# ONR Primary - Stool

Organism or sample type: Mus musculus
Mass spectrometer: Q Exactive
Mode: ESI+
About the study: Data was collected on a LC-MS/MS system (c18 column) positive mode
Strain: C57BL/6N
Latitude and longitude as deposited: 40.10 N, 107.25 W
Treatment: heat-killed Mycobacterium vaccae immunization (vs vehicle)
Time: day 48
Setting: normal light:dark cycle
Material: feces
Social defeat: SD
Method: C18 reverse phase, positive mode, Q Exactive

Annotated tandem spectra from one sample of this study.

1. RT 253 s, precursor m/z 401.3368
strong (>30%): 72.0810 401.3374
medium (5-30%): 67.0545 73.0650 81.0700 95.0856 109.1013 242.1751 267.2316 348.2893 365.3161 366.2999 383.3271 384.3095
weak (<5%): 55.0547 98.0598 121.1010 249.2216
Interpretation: Ion C22H45N2O4+, likely [M+H]+ of C22H44N2O4; structure open. (p = 0.97).
Peaks: 55.0547 C4H7+; 67.0545 C5H7+; 72.0810 C4H10N+; 73.0650 C4H9O+; 81.0700 C6H9+; 95.0856 C7H11+; 98.0598 C5H8NO+; 109.1013 C8H13+; 242.1751 C13H24NO3+; 267.2316 C17H31O2+; 348.2893 C22H38NO2+; 365.3161 C22H41N2O2+; 366.2999 C22H40NO3+; 383.3271 C22H43N2O3+; 384.3095 C22H42NO4+; 401.3374 C22H45N2O4+ precursor

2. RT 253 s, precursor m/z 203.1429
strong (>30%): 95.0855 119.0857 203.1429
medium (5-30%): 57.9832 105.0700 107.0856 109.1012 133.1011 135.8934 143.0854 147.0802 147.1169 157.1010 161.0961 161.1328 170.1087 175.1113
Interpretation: Ion formula C14H19O+; adduct and structure open. (p = 1.00).
Peaks: 95.0855 C7H11+; 105.0700 C8H9+; 107.0856 C8H11+; 109.1012 C8H13+; 119.0857 C9H11+; 133.1011 C10H13+; 143.0854 C11H11+; 147.0802 C10H11O+; 147.1169 C11H15+; 157.1010 C12H13+; 161.0961 C11H13O+; 161.1328 C12H17+; 170.1087 C13H14+•; 175.1113 C12H15O+; 203.1429 C14H19O+ precursor

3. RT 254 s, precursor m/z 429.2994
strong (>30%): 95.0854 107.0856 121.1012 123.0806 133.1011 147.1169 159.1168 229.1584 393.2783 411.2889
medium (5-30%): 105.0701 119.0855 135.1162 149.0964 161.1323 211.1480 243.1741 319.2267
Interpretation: Ion formula C27H41O4+; adduct and structure open. (p = 1.00).
Peaks: 95.0854 C7H11+; 105.0701 C8H9+; 107.0856 C8H11+; 119.0855 C9H11+; 121.1012 C9H13+; 123.0806 C8H11O+; 133.1011 C10H13+; 135.1162 C10H15+; 147.1169 C11H15+; 149.0964 C10H13O+; 159.1168 C12H15+; 161.1323 C12H17+; 211.1480 C16H19+; 229.1584 C16H21O+; 243.1741 C17H23O+; 319.2267 C20H31O3+; 393.2783 C27H37O2+; 411.2889 C27H39O3+

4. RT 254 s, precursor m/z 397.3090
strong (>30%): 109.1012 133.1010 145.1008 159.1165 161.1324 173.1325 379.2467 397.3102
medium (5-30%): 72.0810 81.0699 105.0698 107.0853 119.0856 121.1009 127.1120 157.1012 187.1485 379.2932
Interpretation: Ion formula C27H41O2+; adduct and structure open. (p = 1.00).
Peaks: 81.0699 C6H9+; 105.0698 C8H9+; 107.0853 C8H11+; 109.1012 C8H13+; 119.0856 C9H11+; 121.1009 C9H13+; 127.1120 C8H15O+; 133.1010 C10H13+; 145.1008 C11H13+; 157.1012 C12H13+; 159.1165 C12H15+; 161.1324 C12H17+; 173.1325 C13H17+; 187.1485 C14H19+; 397.3102 C27H41O2+ precursor

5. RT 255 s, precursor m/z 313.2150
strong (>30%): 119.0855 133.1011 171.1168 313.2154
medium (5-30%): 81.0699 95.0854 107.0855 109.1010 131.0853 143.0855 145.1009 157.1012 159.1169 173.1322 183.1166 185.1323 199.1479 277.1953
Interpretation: Best ion formula, uncertain: C21H29O2+. (p = 0.81).
Peaks: 81.0699 C6H9+; 95.0854 C7H11+; 107.0855 C8H11+; 109.1010 C8H13+; 119.0855 C9H11+; 131.0853 C10H11+; 133.1011 C10H13+; 143.0855 C11H11+; 145.1009 C11H13+; 157.1012 C12H13+; 159.1169 C12H15+; 171.1168 C13H15+; 173.1322 C13H17+; 183.1166 C14H15+; 185.1323 C14H17+; 199.1479 C15H19+; 277.1953 C21H25+; 313.2154 C21H29O2+ precursor
